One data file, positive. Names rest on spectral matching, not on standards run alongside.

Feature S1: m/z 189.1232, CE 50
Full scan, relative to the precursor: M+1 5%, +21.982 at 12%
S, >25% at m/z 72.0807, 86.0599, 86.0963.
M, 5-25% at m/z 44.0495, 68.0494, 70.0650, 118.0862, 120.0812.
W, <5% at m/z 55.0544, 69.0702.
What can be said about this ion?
Composition C8H17N2O3+; not identified further. Class: Carboxylic acids and derivatives. May be an in-source fragment. (p = 1.00). RT 11.8 min.
Peaks:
- m/z 44.0495 C2H6N+
- m/z 55.0544 C4H7+
- m/z 68.0494 C4H6N+
- m/z 69.0702 C5H9+
- m/z 70.0650 C4H8N+
- m/z 72.0807 C4H10N+
- m/z 86.0599 C4H8NO+
- m/z 86.0963 C5H12N+
- m/z 118.0862 C5H12NO2+ (loss of C3H5NO)

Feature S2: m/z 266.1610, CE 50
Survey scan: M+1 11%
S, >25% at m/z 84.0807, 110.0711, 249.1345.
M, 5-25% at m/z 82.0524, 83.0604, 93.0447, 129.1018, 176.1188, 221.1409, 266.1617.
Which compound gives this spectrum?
Composition C12H20N5O2+; not identified further. Class: Carboxylic acids and derivatives. (p = 0.95). RT 11.8 min.
Peaks:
- m/z 83.0604 C4H7N2+
- m/z 84.0807 C5H10N+
- m/z 93.0447 C5H5N2+
- m/z 110.0711 C5H8N3+
- m/z 129.1018 C6H13N2O+
- m/z 176.1188 C10H14N3+ (loss of C2H6N2O2)
- m/z 249.1345 C12H17N4O2+ (loss of NH3)
- m/z 266.1617 C12H20N5O2+ precursor

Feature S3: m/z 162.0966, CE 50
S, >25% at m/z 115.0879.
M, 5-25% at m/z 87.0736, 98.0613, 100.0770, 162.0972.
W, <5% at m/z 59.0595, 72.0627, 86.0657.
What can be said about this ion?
Unassigned. RT 11.7 min.

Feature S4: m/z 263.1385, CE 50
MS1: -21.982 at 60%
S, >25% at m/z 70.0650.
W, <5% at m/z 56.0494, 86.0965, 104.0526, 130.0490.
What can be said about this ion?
C14H19N2O3+; most likely C14H18N2O3 as [M+H]+. No structure assigned. (p = 0.96). RT 11.8 min.
Peaks:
- m/z 70.0650 C4H8N+
Structure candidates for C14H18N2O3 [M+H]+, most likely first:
- Prolylyphenylalanine, O=C(O)C(Cc1ccccc1)NC(=O)C1CCCN1 (0.16)
- something else (0.84)

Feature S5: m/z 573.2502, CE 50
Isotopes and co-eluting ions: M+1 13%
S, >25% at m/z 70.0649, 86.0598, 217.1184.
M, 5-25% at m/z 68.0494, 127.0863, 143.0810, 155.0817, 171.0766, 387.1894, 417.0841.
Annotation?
C23H37N6O11+; most likely C23H36N6O11 as [M+H]+. No structure assigned. (p = 0.98). RT 11.8 min.
Peaks:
- m/z 68.0494 C4H6N+
- m/z 70.0649 C4H8N+
- m/z 86.0598 C4H8NO+
- m/z 127.0863 C6H11N2O+
- m/z 143.0810 C6H11N2O2+
- m/z 155.0817 C7H11N2O2+
- m/z 171.0766 C7H11N2O3+

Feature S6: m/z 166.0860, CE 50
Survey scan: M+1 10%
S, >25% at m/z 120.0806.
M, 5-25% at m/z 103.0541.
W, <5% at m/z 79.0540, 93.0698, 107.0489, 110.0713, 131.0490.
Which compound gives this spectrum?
Phenylalanine, C9H11NO2, [M+H]+, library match (level 2). SMILES c1cccc(CC(N)C(=O)O)c1. Class: Organic acids and derivatives / Carboxylic acids and derivatives. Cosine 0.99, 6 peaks. RT 11.8 min.
Peaks:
- m/z 79.0540 C6H7+ (loss of C3H5NO2)
- m/z 93.0698 C7H9+ (loss of C2H3NO2)
- m/z 103.0541 C8H7+ (loss of CH5NO2)
- m/z 107.0489 C7H7O+ (loss of C2H5NO)
- m/z 120.0806 C8H10N+ (loss of CH2O2)
- m/z 131.0490 C9H7O+ (loss of H2O + NH3)

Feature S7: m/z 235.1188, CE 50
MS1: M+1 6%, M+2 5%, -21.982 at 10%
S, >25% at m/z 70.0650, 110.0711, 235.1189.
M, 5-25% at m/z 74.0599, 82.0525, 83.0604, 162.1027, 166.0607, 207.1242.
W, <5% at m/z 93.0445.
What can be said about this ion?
Neutral formula C11H14N4O2 ([M+H]+); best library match Cyclo(his-pro), SMILES N12CCCC1C(=O)NC(Cc1cnc[nH]1)C2=O. Compound class: Carboxylic acids and derivatives. RT 11.8 min.
Peaks:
- m/z 70.0650 C4H8N+
- m/z 83.0604 C4H7N2+
- m/z 93.0445 C5H5N2+
- m/z 110.0711 C5H8N3+
- m/z 162.1027 C9H12N3+ (loss of C2H3NO2)
- m/z 166.0607 C7H8N3O2+ (loss of C4H7N)
- m/z 207.1242 C10H15N4O+ (loss of CO)
- m/z 235.1189 C11H15N4O2+ precursor

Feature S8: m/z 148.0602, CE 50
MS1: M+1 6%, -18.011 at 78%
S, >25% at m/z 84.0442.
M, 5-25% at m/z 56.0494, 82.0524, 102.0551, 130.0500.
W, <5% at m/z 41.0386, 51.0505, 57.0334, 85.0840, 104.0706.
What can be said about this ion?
Composition C5H10NO4+; not identified further. Class: Carboxylic acids and derivatives. (p = 1.00). RT 11.8 min.
Peaks:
- m/z 41.0386 C3H5+
- m/z 56.0494 C3H6N+ (loss of C2H4O4)
- m/z 57.0334 C3H5O+ (loss of C2H5NO3)
- m/z 84.0442 C4H6NO+ (loss of CH2O2 + H2O)
- m/z 102.0551 C4H8NO2+ (loss of CH2O2)
- m/z 130.0500 C5H8NO3+ (loss of H2O)

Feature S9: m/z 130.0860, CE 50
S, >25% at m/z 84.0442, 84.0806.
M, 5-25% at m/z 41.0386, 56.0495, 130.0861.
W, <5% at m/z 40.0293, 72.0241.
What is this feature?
Composition C6H12NO2+; not identified further. Class: Carboxylic acids and derivatives. May be an in-source fragment. (p = 1.00). RT 11.8 min.
Peaks:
- m/z 41.0386 C3H5+ (loss of C3H7NO2)
- m/z 56.0495 C3H6N+ (loss of C3H6O2)
- m/z 84.0442 C4H6NO+ (loss of C2H6O)
- m/z 84.0806 C5H10N+ (loss of CH2O2)
- m/z 130.0861 C6H12NO2+ precursor

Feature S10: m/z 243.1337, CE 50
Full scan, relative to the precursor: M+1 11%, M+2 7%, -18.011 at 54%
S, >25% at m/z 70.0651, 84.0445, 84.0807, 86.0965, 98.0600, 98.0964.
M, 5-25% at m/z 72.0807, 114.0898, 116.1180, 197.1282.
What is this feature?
Composition C11H19N2O4+; not identified further. (p = 0.99). RT 11.8 min.
Peaks:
- m/z 70.0651 C4H8N+
- m/z 72.0807 C4H10N+
- m/z 84.0445 C4H6NO+
- m/z 84.0807 C5H10N+
- m/z 86.0965 C5H12N+
- m/z 98.0600 C5H8NO+
- m/z 98.0964 C6H12N+
- m/z 197.1282 C10H17N2O2+ (loss of CH2O2)

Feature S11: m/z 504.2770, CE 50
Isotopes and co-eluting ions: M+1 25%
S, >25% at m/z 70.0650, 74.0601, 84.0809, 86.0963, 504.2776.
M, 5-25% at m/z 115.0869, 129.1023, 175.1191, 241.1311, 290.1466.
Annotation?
Composition C20H38N7O8+; not identified further. May be an in-source fragment. (p = 1.00). RT 11.8 min.
Peaks:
- m/z 70.0650 C4H8N+
- m/z 74.0601 C3H8NO+
- m/z 84.0809 C5H10N+
- m/z 86.0963 C5H12N+
- m/z 115.0869 C5H11N2O+
- m/z 129.1023 C6H13N2O+
- m/z 175.1191 C6H15N4O2+
- m/z 504.2776 C20H38N7O8+ precursor

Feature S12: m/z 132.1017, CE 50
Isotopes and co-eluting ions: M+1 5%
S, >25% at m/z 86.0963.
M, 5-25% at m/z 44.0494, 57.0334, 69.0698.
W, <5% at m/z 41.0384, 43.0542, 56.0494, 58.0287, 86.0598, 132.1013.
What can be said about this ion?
Level 3: C6H13NO2 | [M+H]+ | Leucine or isomer | C(=O)(O)C(N)CC(C)C The spectrum does not separate it from Norleucine (CCCCC(N)C(=O)O). Belongs to Organic acids and derivatives > Carboxylic acids and derivatives. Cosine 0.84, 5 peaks. RT 11.8 min.
Peaks:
- m/z 41.0384 C3H5+ (loss of C3H9NO2)
- m/z 43.0542 C3H7+ (loss of C3H7NO2)
- m/z 44.0494 C2H6N+ (loss of C4H8O2)
- m/z 69.0698 C5H9+ (loss of CH5NO2)
- m/z 86.0963 C5H12N+ (loss of CH2O2)
- m/z 132.1013 C6H14NO2+ precursor

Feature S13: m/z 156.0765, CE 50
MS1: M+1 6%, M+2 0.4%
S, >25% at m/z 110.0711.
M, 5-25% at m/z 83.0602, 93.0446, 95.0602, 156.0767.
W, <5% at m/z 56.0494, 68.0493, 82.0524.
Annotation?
histidine, C6H9N3O2, [M+H]+, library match (level 2). SMILES NC(Cc1cnc[nH]1)C(=O)O. Class: Organic acids and derivatives > Carboxylic acids and derivatives. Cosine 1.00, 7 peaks. RT 11.8 min.
Peaks:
- m/z 56.0494 C3H6N+
- m/z 68.0493 C4H6N+ (loss of C2H4N2O2)
- m/z 83.0602 C4H7N2+ (loss of C2H3NO2)
- m/z 93.0446 C5H5N2+ (loss of CH5NO2)
- m/z 95.0602 C5H7N2+ (loss of CH3NO2)
- m/z 110.0711 C5H8N3+ histidine immonium
- m/z 156.0767 C6H10N3O2+ precursor

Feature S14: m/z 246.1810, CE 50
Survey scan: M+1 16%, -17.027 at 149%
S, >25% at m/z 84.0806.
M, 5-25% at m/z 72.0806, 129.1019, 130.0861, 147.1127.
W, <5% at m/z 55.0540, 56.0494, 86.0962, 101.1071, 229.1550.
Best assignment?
C11H24N3O3+; most likely C11H23N3O3 as [M+H]+. No structure assigned. Class: Carboxylic acids and derivatives. (p = 0.99). RT 11.8 min.
Peaks:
- m/z 72.0806 C4H10N+
- m/z 84.0806 C5H10N+
- m/z 129.1019 C6H13N2O+
- m/z 130.0861 C6H12NO2+
- m/z 147.1127 C6H15N2O2+ (loss of C5H9NO)
Structure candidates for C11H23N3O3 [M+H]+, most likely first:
- Lysylvaline, CC(C)C(NC(=O)C(N)CCCCN)C(=O)O (0.30)
- Valyllysine, CC(C)C(N)C(=O)NC(CCCCN)C(=O)O (0.05)
- something else (0.65)

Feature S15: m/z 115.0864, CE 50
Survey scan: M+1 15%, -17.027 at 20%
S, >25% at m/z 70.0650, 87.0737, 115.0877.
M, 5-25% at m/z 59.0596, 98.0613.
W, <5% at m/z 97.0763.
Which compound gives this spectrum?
Composition C5H11N2O+; not identified further. Class: Carboxylic acids and derivatives. May be an in-source fragment. (p = 1.00). RT 11.8 min.
Peaks:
- m/z 59.0596 C2H7N2+ (loss of C3H4O)
- m/z 70.0650 C4H8N+ (loss of CH3NO)
- m/z 115.0877 C5H11N2O+ precursor

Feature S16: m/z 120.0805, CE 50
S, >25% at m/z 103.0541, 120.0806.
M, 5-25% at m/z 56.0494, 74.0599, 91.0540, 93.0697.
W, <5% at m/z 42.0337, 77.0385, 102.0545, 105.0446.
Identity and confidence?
Composition C8H10N+; not identified further. May be an in-source fragment. (p = 1.00). RT 11.8 min.
Peaks:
- m/z 42.0337 C2H4N+ (loss of C6H6)
- m/z 56.0494 C3H6N+ (loss of C5H4)
- m/z 77.0385 C6H5+ (loss of C2H5N)
- m/z 91.0540 C7H7+ (loss of CH3N)
- m/z 93.0697 C7H9+ (loss of HCN)
- m/z 103.0541 C8H7+ (loss of NH3)
- m/z 120.0806 C8H10N+ precursor

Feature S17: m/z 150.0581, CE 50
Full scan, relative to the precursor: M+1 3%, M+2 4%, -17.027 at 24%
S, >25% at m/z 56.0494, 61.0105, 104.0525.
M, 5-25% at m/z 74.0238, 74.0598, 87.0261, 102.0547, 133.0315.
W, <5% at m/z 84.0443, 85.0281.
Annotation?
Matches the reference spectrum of Methionine. Formula C5H11NO2S, ion [M+H]+, structure CSCCC(N)C(=O)O. (Carboxylic acids and derivatives). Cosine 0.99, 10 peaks. RT 11.8 min.
Peaks:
- m/z 56.0494 C3H6N+ (loss of C2H6O2S)
- m/z 61.0105 C2H5S+ (loss of C3H7NO2)
- m/z 74.0238 C2H4NO2+ (loss of C3H8S)
- m/z 74.0598 C3H8NO+ (loss of C2H4OS)
- m/z 84.0443 C4H6NO+ (loss of CH6OS)
- m/z 85.0281 C4H5O2+ (loss of CH7NS)
- m/z 87.0261 C4H7S+ (loss of CH5NO2)
- m/z 102.0547 C4H8NO2+ (loss of CH4S)
- m/z 104.0525 C4H10NS+ (loss of CH2O2)
- m/z 133.0315 C5H9O2S+ (loss of NH3)

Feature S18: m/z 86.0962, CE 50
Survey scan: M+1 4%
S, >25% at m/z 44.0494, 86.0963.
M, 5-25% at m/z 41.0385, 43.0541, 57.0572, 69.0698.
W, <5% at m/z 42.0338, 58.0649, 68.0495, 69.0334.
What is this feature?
Composition C5H12N+; not identified further. May be an in-source fragment. (p = 1.00). RT 11.8 min.
Peaks:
- m/z 41.0385 C3H5+ (loss of C2H7N)
- m/z 42.0338 C2H4N+ (loss of C3H8)
- m/z 43.0541 C3H7+ (loss of C2H5N)
- m/z 44.0494 C2H6N+ (loss of C3H6)
- m/z 69.0698 C5H9+ (loss of NH3)
- m/z 86.0963 C5H12N+ precursor

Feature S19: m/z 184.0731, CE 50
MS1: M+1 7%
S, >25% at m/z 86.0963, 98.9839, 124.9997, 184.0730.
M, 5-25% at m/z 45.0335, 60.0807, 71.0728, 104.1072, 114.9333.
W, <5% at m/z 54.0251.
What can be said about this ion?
Composition C5H15NO4P+; not identified further. (p = 1.00). RT 11.8 min.
Peaks:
- m/z 45.0335 C2H5O+
- m/z 60.0807 C3H10N+
- m/z 86.0963 C5H12N+ (loss of H3PO4)
- m/z 98.9839 H4O4P+ (loss of C5H11N)
- m/z 104.1072 C5H14NO+ (loss of HPO3)
- m/z 124.9997 C2H6O4P+ (loss of C3H9N)
- m/z 184.0730 C5H15NO4P+ precursor

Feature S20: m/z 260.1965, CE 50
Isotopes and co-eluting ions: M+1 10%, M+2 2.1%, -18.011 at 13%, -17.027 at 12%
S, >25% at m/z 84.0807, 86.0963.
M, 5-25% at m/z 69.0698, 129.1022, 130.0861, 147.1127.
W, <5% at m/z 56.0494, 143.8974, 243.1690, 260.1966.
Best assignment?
Level 2: H-Lys-Leu-OH | C12H25N3O3 | [M+H]+ | CC(C)CC(NC(=O)C(N)CCCCN)C(=O)O The spectrum does not separate it from isoleucyl-lysine (CCC(C)C(N)C(=O)NC(CCCCN)C(=O)O). (Organic acids and derivatives / Carboxylic acids and derivatives). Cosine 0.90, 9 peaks. RT 11.8 min.
Peaks:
- m/z 56.0494 C3H6N+
- m/z 84.0807 C5H10N+
- m/z 86.0963 C5H12N+
- m/z 129.1022 C6H13N2O+
- m/z 130.0861 C6H12NO2+
- m/z 147.1127 C6H15N2O2+
- m/z 260.1966 C12H26N3O3+ precursor

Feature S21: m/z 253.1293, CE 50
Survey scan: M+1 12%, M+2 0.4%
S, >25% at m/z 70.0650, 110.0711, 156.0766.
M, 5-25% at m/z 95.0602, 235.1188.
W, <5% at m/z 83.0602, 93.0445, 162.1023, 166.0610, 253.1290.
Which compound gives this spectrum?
Composition C11H17N4O3+; not identified further. Class: Carboxylic acids and derivatives. (p = 1.00). RT 11.8 min.
Peaks:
- m/z 70.0650 C4H8N+
- m/z 83.0602 C4H7N2+
- m/z 95.0602 C5H7N2+
- m/z 110.0711 C5H8N3+
- m/z 156.0766 C6H10N3O2+ (loss of C5H7NO)
- m/z 235.1188 C11H15N4O2+ (loss of H2O)
- m/z 253.1290 C11H17N4O3+ precursor

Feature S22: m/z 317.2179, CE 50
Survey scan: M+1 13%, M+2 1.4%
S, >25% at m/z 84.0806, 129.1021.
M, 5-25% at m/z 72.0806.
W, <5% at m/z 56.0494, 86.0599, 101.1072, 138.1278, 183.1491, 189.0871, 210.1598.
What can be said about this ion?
C14H29N4O4+; most likely C14H28N4O4 as [M+H]+. No structure assigned. Class: Polypeptides. (p = 0.98). RT 11.8 min.
Peaks:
- m/z 72.0806 C4H10N+
- m/z 84.0806 C5H10N+
- m/z 129.1021 C6H13N2O+
- m/z 183.1491 C10H19N2O+

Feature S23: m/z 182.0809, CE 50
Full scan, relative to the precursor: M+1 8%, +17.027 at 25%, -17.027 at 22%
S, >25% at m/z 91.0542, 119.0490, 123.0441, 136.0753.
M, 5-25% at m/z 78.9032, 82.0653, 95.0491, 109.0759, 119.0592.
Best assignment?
Level 2: Tyrosine | C9H11NO3 | [M+H]+ | NC(Cc1ccc(O)cc1)C(=O)O No standard was run, so an isomer is possible. Class: Carboxylic acids and derivatives. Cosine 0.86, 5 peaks. RT 11.8 min.
Peaks:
- m/z 91.0542 C7H7+ benzyl/tropylium
- m/z 95.0491 C6H7O+ (loss of C3H5NO2)
- m/z 119.0490 C8H7O+ (loss of CH5NO2)
- m/z 123.0441 C7H7O2+ (loss of C2H5NO)
- m/z 136.0753 C8H10NO+ tyrosine immonium

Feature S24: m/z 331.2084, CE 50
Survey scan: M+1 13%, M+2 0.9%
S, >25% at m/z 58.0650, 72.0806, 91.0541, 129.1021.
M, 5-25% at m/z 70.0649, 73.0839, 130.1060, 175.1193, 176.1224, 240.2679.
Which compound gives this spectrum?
Best ion formula, uncertain: C13H27N6O4+. (p = 0.75). RT 11.8 min.
Peaks:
- m/z 58.0650 C3H8N+
- m/z 70.0649 C4H8N+
- m/z 72.0806 C4H10N+
- m/z 91.0541 C7H7+
- m/z 129.1021 C6H13N2O+
- m/z 175.1193 C6H15N4O2+

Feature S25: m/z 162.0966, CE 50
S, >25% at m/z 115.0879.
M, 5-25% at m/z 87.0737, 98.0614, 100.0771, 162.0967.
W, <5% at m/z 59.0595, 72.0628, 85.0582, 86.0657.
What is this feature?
Not annotated. RT 11.8 min.

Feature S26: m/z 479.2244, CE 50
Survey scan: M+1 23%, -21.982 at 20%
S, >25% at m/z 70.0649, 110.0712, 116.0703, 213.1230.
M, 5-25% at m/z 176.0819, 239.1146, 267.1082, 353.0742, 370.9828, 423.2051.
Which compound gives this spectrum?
C21H31N6O7+; most likely C21H30N6O7 as [M+H]+. No structure assigned. (p = 0.99). RT 11.8 min.
Peaks:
- m/z 70.0649 C4H8N+
- m/z 110.0712 C5H8N3+
- m/z 116.0703 C5H10NO2+
- m/z 176.0819 C9H10N3O+
- m/z 213.1230 C10H17N2O3+
- m/z 239.1146 C12H17NO4+•
- m/z 267.1082 C11H15N4O4+

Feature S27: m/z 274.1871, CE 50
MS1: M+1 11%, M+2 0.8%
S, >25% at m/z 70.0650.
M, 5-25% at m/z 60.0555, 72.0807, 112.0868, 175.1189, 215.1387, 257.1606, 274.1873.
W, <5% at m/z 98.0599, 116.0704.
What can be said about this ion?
C11H24N5O3+; most likely C11H23N5O3 as [M+H]+. No structure assigned. Class: Carboxylic acids and derivatives. (p = 1.00). RT 11.8 min.
Peaks:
- m/z 70.0650 C4H8N+
- m/z 72.0807 C4H10N+
- m/z 112.0868 C5H10N3+
- m/z 175.1189 C6H15N4O2+ (loss of C5H9NO)
- m/z 215.1387 C10H19N2O3+ (loss of CH5N3)
- m/z 257.1606 C11H21N4O3+ (loss of NH3)
- m/z 274.1873 C11H24N5O3+ precursor
Structure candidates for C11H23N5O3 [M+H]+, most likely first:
- Arg-Val, CC(C)C(NC(=O)C(N)CCCNC(=N)N)C(=O)O (0.16)
- something else (0.84)

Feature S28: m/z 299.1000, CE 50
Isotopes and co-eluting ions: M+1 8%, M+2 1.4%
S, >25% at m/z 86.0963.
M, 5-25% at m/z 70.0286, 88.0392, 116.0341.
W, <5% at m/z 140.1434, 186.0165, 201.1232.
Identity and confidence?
C9H20N2O7P+; most likely C9H19N2O7P as [M+H]+. No structure assigned. Class: Carboxylic acids and derivatives. (p = 0.99). RT 11.8 min.
Peaks:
- m/z 70.0286 C3H4NO+
- m/z 86.0963 C5H12N+
- m/z 88.0392 C3H6NO2+
- m/z 116.0341 C4H6NO3+
- m/z 201.1232 C9H17N2O3+ (loss of H3PO4)
Structure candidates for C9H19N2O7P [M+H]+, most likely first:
- CCC(C)C(N)C(=O)NC(COP(=O)(O)O)C(=O)O (in silico) (0.19)
- CC(C)CC(N)C(=O)NC(COP(=O)(O)O)C(=O)O (in silico) (0.04)
- something else (0.77)

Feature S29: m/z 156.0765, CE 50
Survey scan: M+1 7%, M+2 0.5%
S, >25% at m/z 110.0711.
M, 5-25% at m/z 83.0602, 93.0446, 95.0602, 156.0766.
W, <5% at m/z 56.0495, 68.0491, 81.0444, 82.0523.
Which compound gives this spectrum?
histidine, C6H9N3O2, [M+H]+, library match (level 2). SMILES NC(Cc1cnc[nH]1)C(=O)O. Class: Organic acids and derivatives / Carboxylic acids and derivatives. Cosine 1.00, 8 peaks. RT 11.8 min.
Peaks:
- m/z 56.0495 C3H6N+
- m/z 68.0491 C4H6N+ (loss of C2H4N2O2)
- m/z 81.0444 C4H5N2+ (loss of C2H5NO2)
- m/z 83.0602 C4H7N2+ (loss of C2H3NO2)
- m/z 93.0446 C5H5N2+ (loss of CH5NO2)
- m/z 95.0602 C5H7N2+ (loss of CH3NO2)
- m/z 110.0711 C5H8N3+ histidine immonium
- m/z 156.0766 C6H10N3O2+ precursor

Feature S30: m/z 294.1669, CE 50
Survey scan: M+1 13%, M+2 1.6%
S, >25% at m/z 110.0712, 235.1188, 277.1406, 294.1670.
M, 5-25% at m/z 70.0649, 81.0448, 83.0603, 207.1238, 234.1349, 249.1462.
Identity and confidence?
C12H20N7O2+; most likely C12H19N7O2 as [M+H]+. No structure assigned. Class: Carboxylic acids and derivatives. (p = 0.96). RT 11.8 min.
Peaks:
- m/z 70.0649 C4H8N+
- m/z 81.0448 C4H5N2+
- m/z 83.0603 C4H7N2+
- m/z 110.0712 C5H8N3+
- m/z 207.1238 C10H15N4O+ (loss of C2H5N3O)
- m/z 234.1349 C11H16N5O+ (loss of CH4N2O)
- m/z 235.1188 C11H15N4O2+ (loss of CH5N3)
- m/z 249.1462 C11H17N6O+ (loss of CH3NO)
- m/z 277.1406 C12H17N6O2+ (loss of NH3)
- m/z 294.1670 C12H20N7O2+ precursor

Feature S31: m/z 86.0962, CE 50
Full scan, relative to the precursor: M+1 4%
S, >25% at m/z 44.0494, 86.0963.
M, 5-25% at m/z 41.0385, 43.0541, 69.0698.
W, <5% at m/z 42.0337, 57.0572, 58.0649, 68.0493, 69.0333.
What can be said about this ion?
Composition C5H12N+; not identified further. May be an in-source fragment. (p = 1.00). RT 11.8 min.
Peaks:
- m/z 41.0385 C3H5+ (loss of C2H7N)
- m/z 42.0337 C2H4N+ (loss of C3H8)
- m/z 43.0541 C3H7+ (loss of C2H5N)
- m/z 44.0494 C2H6N+ (loss of C3H6)
- m/z 58.0649 C3H8N+ (loss of C2H4)
- m/z 69.0698 C5H9+ (loss of NH3)
- m/z 86.0963 C5H12N+ precursor

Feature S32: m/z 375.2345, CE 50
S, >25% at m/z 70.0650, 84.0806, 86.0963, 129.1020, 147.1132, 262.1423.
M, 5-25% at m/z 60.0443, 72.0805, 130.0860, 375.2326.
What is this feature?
C15H31N6O5+; most likely C15H30N6O5 as [M+H]+. No structure assigned. Class: Polypeptides. (p = 0.94). RT 11.8 min.
Peaks:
- m/z 60.0443 C2H6NO+
- m/z 70.0650 C4H8N+
- m/z 72.0805 C4H10N+
- m/z 84.0806 C5H10N+
- m/z 86.0963 C5H12N+
- m/z 129.1020 C6H13N2O+
- m/z 130.0860 C6H12NO2+
- m/z 147.1132 C6H15N2O2+
- m/z 262.1423 C13H18N4O2+•
- m/z 375.2326 C15H31N6O5+ precursor

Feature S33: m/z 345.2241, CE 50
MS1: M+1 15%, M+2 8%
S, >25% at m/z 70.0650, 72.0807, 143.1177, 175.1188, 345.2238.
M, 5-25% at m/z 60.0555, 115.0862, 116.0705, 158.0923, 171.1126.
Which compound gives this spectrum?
C14H29N6O4+; most likely C14H28N6O4 as [M+H]+. No structure assigned. Class: Polypeptides. (p = 1.00). RT 11.8 min.
Peaks:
- m/z 70.0650 C4H8N+
- m/z 72.0807 C4H10N+
- m/z 115.0862 C5H11N2O+
- m/z 116.0705 C5H10NO2+
- m/z 143.1177 C7H15N2O+
- m/z 158.0923 C6H12N3O2+
- m/z 171.1126 C8H15N2O2+
- m/z 175.1188 C6H15N4O2+
- m/z 345.2238 C14H29N6O4+ precursor
Structure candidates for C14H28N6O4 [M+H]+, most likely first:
- alanylvalylarginine, CC(N)C(=O)NC(C(=O)NC(CCCN=C(N)N)C(=O)O)C(C)C (0.38)
- something else (0.62)

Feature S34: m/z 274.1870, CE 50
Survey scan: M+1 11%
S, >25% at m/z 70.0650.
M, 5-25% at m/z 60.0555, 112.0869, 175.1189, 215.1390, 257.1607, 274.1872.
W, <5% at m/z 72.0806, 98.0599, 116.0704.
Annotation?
C11H24N5O3+; most likely C11H23N5O3 as [M+H]+. No structure assigned. Class: Carboxylic acids and derivatives. (p = 1.00). RT 11.8 min.
Peaks:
- m/z 70.0650 C4H8N+
- m/z 72.0806 C4H10N+
- m/z 112.0869 C5H10N3+
- m/z 175.1189 C6H15N4O2+ (loss of C5H9NO)
- m/z 215.1390 C10H19N2O3+ (loss of CH5N3)
- m/z 257.1607 C11H21N4O3+ (loss of NH3)
- m/z 274.1872 C11H24N5O3+ precursor
Structure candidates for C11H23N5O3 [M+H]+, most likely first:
- Arg-Val, CC(C)C(NC(=O)C(N)CCCNC(=N)N)C(=O)O (0.16)
- something else (0.84)

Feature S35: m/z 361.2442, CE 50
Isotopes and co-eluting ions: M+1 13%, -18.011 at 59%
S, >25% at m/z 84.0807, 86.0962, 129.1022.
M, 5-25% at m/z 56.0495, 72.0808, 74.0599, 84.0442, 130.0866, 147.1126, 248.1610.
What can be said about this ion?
C16H33N4O5+; most likely C16H32N4O5 as [M+H]+. No structure assigned. Class: Polypeptides. (p = 0.98). RT 11.8 min.
Peaks:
- m/z 56.0495 C3H6N+
- m/z 72.0808 C4H10N+
- m/z 74.0599 C3H8NO+
- m/z 84.0442 C4H6NO+
- m/z 84.0807 C5H10N+
- m/z 86.0962 C5H12N+
- m/z 129.1022 C6H13N2O+
- m/z 130.0866 C6H12NO2+
- m/z 147.1126 C6H15N2O2+
- m/z 248.1610 C10H22N3O4+
Structure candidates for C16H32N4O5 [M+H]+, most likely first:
- Thr-Lys-Leu, CC(C)CC(NC(=O)C(CCCCN)NC(=O)C(N)C(C)O)C(=O)O (0.27)
- Thr-Lys-Ile, CCC(C)C(NC(=O)C(CCCCN)NC(=O)C(N)C(C)O)C(=O)O (0.05)
- something else (0.68)

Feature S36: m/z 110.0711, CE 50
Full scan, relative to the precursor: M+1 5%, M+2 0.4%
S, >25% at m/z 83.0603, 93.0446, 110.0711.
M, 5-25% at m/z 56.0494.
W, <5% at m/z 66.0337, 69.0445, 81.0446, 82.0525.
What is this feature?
Composition C5H8N3+; not identified further. May be an in-source fragment. (p = 1.00). RT 11.8 min.
Peaks:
- m/z 56.0494 C3H6N+ (loss of C2H2N2)
- m/z 81.0446 C4H5N2+ (loss of CH3N)
- m/z 83.0603 C4H7N2+ (loss of HCN)
- m/z 93.0446 C5H5N2+ (loss of NH3)
- m/z 110.0711 C5H8N3+ precursor

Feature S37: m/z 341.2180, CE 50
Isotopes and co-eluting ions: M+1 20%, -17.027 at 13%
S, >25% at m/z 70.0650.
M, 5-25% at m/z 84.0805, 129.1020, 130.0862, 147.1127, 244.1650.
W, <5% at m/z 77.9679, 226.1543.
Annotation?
Putatively prolylprolyllysine (C16H28N4O4, [M+H]+): NCCCCC(NC(=O)C1CCCN1C(=O)C1CCCN1)C(=O)O. Belongs to Organic Polymers > Polypeptides. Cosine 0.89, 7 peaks. RT 11.8 min.
Peaks:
- m/z 70.0650 C4H8N+ pyrrolinium (proline/pyrrolidine immonium)
- m/z 84.0805 C5H10N+
- m/z 129.1020 C6H13N2O+
- m/z 130.0862 C6H12NO2+
- m/z 147.1127 C6H15N2O2+
- m/z 226.1543 C11H20N3O2+
- m/z 244.1650 C11H22N3O3+ (loss of C5H7NO)

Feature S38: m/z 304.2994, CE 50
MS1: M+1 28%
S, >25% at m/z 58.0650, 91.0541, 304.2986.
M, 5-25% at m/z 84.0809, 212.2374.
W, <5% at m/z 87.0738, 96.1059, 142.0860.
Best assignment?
Composition C21H38N+; not identified further. Class: Benzene and substituted derivatives. (p = 1.00). RT 11.8 min.
Peaks:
- m/z 58.0650 C3H8N+
- m/z 84.0809 C5H10N+
- m/z 91.0541 C7H7+
- m/z 212.2374 C14H30N+ (loss of C7H8)
- m/z 304.2986 C21H38N+ precursor

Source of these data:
Source: Escherichia coli
MS platform: Thermo Orbitrap Exploris 240
Time: 2 h
Strain: clinical isolate
Material: culture supernatant
Treatment: untreated growth control
Sample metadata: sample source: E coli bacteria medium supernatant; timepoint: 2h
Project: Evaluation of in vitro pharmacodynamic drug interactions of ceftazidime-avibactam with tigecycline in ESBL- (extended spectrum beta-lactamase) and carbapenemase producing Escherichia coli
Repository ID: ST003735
